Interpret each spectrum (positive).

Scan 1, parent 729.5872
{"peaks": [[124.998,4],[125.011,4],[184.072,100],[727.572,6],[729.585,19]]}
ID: Level 3: SM 36:2;O2 | C41H81N2O6P | [M+H]+. Retention 1076 s. CE 20.
Annotated peaks: m/z 124.998 C4HN2O3+; m/z 184.072 C5H15NO4P+; m/z 729.585 C41H82N2O6P+ precursor

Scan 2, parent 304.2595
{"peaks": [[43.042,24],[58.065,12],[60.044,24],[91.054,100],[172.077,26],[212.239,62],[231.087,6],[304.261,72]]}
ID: Ion C18H35NNaO+, likely [M+Na]+ of C18H35NO; structure open. Another ion of the same compound would help confirm this. Confidence 0.93. Retention 1084 s. CE 20.
Annotated peaks: m/z 58.065 C3H8N+; m/z 60.044 C2H6NO+; m/z 91.054 C7H7+; m/z 304.261 C18H35NNaO+ precursor

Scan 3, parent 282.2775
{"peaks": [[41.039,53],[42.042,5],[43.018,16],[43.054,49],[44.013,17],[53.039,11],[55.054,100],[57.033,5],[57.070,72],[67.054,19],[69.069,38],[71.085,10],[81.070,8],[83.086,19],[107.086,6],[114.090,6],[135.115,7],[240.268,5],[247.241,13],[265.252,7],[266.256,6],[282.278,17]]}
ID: Ion C18H36NO+, likely [M+H]+ of C18H35NO; structure open. Confidence 0.92. Retention 1079 s. CE 20.
Annotated peaks: m/z 41.039 C3H5+; m/z 43.018 C2H3O+; m/z 43.054 C3H7+; m/z 44.013 CH2NO+; m/z 53.039 C4H5+; m/z 55.054 C4H7+; m/z 57.033 C3H5O+; m/z 57.070 C4H9+; m/z 67.054 C5H7+; m/z 69.069 C5H9+; m/z 71.085 C5H11+; m/z 81.070 C6H9+; m/z 83.086 C6H11+; m/z 114.090 C6H12NO+; m/z 240.268 C16H34N+ (loss of C2H2O); m/z 247.241 C18H31+ (loss of H2O + NH3); m/z 265.252 C18H33O+ (loss of NH3); m/z 282.278 C18H36NO+ precursor

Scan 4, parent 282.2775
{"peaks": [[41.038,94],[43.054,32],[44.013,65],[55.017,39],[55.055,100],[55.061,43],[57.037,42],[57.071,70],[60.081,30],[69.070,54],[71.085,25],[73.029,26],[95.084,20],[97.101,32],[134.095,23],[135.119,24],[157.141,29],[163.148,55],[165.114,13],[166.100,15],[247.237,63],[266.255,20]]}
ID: The ion is C18H36NO+. Confidence 0.96. Retention 1077 s. CE 20.
Annotated peaks: m/z 41.038 C3H5+; m/z 43.054 C3H7+; m/z 44.013 CH2NO+; m/z 55.017 C3H3O+; m/z 55.055 C4H7+; m/z 60.081 C3H10N+; m/z 69.070 C5H9+; m/z 71.085 C5H11+; m/z 95.084 C7H11+; m/z 97.101 C7H13+

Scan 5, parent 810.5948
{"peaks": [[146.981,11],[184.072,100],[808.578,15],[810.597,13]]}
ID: Ion C46H85NO8P+, likely [M+H]+ of C46H84NO8P; structure open. Confidence 0.91. Retention 1084 s. CE 20.
Annotated peaks: m/z 184.072 C5H15NO4P+; m/z 810.597 C46H85NO8P+ precursor

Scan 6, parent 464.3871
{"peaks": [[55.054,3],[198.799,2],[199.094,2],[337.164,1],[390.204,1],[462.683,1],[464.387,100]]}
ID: Unknown. Retention 1077 s. CE 20.

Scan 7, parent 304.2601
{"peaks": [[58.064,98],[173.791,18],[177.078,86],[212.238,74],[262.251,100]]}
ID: Ion C18H35NNaO+, likely [M+Na]+ of C18H35NO; structure open. Another ion of the same compound would help confirm this. Confidence 0.93. Retention 1079 s. CE 20.
Annotated peaks: m/z 58.064 C3H8N+; m/z 262.251 C18H32N+ (loss of H3NaO)

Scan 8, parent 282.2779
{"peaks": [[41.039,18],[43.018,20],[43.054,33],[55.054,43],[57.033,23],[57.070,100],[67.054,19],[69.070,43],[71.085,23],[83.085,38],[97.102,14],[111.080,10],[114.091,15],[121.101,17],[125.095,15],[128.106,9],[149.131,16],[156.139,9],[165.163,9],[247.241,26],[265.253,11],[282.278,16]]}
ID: Ion C18H36NO+, likely [M+H]+ of C18H35NO; structure open. Confidence 0.83. Retention 1081 s. CE 20.
Annotated peaks: m/z 41.039 C3H5+; m/z 43.018 C2H3O+; m/z 43.054 C3H7+; m/z 55.054 C4H7+; m/z 57.033 C3H5O+; m/z 57.070 C4H9+; m/z 67.054 C5H7+; m/z 69.070 C5H9+; m/z 71.085 C5H11+; m/z 83.085 C6H11+; m/z 111.080 C7H11O+; m/z 114.091 C6H12NO+; m/z 121.101 C9H13+; m/z 125.095 C8H13O+; m/z 128.106 C7H14NO+; m/z 149.131 C11H17+; m/z 165.163 C12H21+; m/z 247.241 C18H31+ (loss of H2O + NH3); m/z 282.278 C18H36NO+ precursor

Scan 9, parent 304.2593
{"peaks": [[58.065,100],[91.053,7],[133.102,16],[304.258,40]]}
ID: Ion C18H35NNaO+, likely [M+Na]+ of C18H35NO; structure open. Another ion of the same compound would help confirm this. Confidence 0.93. Retention 1083 s. CE 20.
Annotated peaks: m/z 58.065 C3H8N+; m/z 91.053 C7H7+; m/z 304.258 C18H35NNaO+ precursor

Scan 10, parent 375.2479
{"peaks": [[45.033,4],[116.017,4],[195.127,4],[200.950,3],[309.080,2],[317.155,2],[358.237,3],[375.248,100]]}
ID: Unknown. Retention 1077 s. CE 20.

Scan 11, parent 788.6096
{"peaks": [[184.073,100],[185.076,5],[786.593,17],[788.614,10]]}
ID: Ion C44H87NO8P+, likely [M+H]+ of C44H86NO8P; structure open. Class: Glycerophospholipids. Confidence 0.95. Retention 1078 s. CE 20.
Annotated peaks: m/z 184.073 C5H15NO4P+; m/z 788.614 C44H87NO8P+ precursor

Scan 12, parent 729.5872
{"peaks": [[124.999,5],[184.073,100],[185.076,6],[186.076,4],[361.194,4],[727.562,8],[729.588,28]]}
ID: Lipid: SM 36:2;O2 (C41H81N2O6P, [M+H]+). Retention 1078 s. CE 20.
Annotated peaks: m/z 124.999 C2H6O4P+; m/z 184.073 C5H15NO4P+; m/z 729.588 C41H82N2O6P+ precursor

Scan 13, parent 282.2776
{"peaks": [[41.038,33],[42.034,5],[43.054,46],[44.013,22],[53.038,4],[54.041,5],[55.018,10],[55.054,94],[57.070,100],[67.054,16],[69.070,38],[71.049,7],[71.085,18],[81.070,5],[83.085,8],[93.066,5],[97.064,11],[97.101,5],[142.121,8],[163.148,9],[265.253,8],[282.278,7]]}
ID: Ion C18H36NO+, likely [M+H]+ of C18H35NO; structure open. Confidence 0.92. Retention 1078 s. CE 20.
Annotated peaks: m/z 41.038 C3H5+; m/z 42.034 C2H4N+; m/z 43.054 C3H7+; m/z 44.013 CH2NO+; m/z 53.038 C4H5+; m/z 55.018 C3H3O+; m/z 55.054 C4H7+; m/z 57.070 C4H9+; m/z 67.054 C5H7+; m/z 69.070 C5H9+; m/z 71.049 C4H7O+; m/z 71.085 C5H11+; m/z 81.070 C6H9+; m/z 83.085 C6H11+; m/z 97.064 C6H9O+; m/z 97.101 C7H13+; m/z 142.121 C8H16NO+; m/z 282.278 C18H36NO+ precursor

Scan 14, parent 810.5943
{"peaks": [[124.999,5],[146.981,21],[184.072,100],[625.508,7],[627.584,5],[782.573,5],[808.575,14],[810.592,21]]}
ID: Ion C46H85NO8P+, likely [M+H]+ of C46H84NO8P; structure open. Confidence 0.91. Retention 1083 s. CE 20.
Annotated peaks: m/z 124.999 C2H6O4P+; m/z 184.072 C5H15NO4P+; m/z 810.592 C46H85NO8P+ precursor

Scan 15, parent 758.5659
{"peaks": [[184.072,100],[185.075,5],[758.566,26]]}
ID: phosphatidylcholine; PC 34:2; C42H80NO8P; [M+H]+. Retention 1081 s. CE 20.
Annotated peaks: m/z 184.072 C5H15NO4P+; m/z 758.566 C42H81NO8P+ precursor

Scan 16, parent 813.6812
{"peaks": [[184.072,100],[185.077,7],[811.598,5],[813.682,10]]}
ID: SM 42:2;O2, C47H93N2O6P, [M+H]+; sphingomyelin by its class-specific fragments. Sum composition; the individual chains are not resolved. Retention 1076 s. CE 20.
Annotated peaks: m/z 184.072 C5H15NO4P+; m/z 813.682 C47H94N2O6P+ precursor

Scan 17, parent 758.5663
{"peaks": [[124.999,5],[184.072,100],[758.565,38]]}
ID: Fragments are those of a phosphatidylcholine. Mass fits PC 34:2, C42H80NO8P, as [M+H]+. Retention 1080 s. CE 20.
Annotated peaks: m/z 124.999 C2H6O4P+; m/z 184.072 C5H15NO4P+; m/z 758.565 C42H81NO8P+ precursor

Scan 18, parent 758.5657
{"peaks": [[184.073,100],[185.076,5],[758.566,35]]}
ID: phosphatidylcholine; PC 34:2; C42H80NO8P; [M+H]+. Retention 1081 s. CE 20.
Annotated peaks: m/z 184.073 C5H15NO4P+; m/z 758.566 C42H81NO8P+ precursor

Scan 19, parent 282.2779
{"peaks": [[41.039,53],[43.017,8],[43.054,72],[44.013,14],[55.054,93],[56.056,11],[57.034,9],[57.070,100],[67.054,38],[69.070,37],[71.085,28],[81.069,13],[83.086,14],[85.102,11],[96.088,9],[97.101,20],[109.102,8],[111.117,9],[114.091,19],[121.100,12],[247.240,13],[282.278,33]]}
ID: Ion C18H36NO+, likely [M+H]+ of C18H35NO; structure open. Confidence 0.91. Retention 1079 s. CE 20.
Annotated peaks: m/z 41.039 C3H5+; m/z 43.017 C2H3O+; m/z 43.054 C3H7+; m/z 44.013 CH2NO+; m/z 55.054 C4H7+; m/z 57.070 C4H9+; m/z 67.054 C5H7+; m/z 69.070 C5H9+; m/z 71.085 C5H11+; m/z 81.069 C6H9+; m/z 83.086 C6H11+; m/z 85.102 C6H13+; m/z 97.101 C7H13+; m/z 109.102 C8H13+; m/z 111.117 C8H15+; m/z 114.091 C6H12NO+; m/z 121.100 C9H13+; m/z 247.240 C18H31+ (loss of H2O + NH3); m/z 282.278 C18H36NO+ precursor

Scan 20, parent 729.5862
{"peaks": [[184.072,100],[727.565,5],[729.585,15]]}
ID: Level 3: SM 36:2;O2 | C41H81N2O6P | [M+H]+. Retention 1084 s. CE 20.
Annotated peaks: m/z 184.072 C5H15NO4P+; m/z 729.585 C41H82N2O6P+ precursor

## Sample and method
Species: Homo sapiens
Mass spectrometer: Bruker TIMS tof MS
Run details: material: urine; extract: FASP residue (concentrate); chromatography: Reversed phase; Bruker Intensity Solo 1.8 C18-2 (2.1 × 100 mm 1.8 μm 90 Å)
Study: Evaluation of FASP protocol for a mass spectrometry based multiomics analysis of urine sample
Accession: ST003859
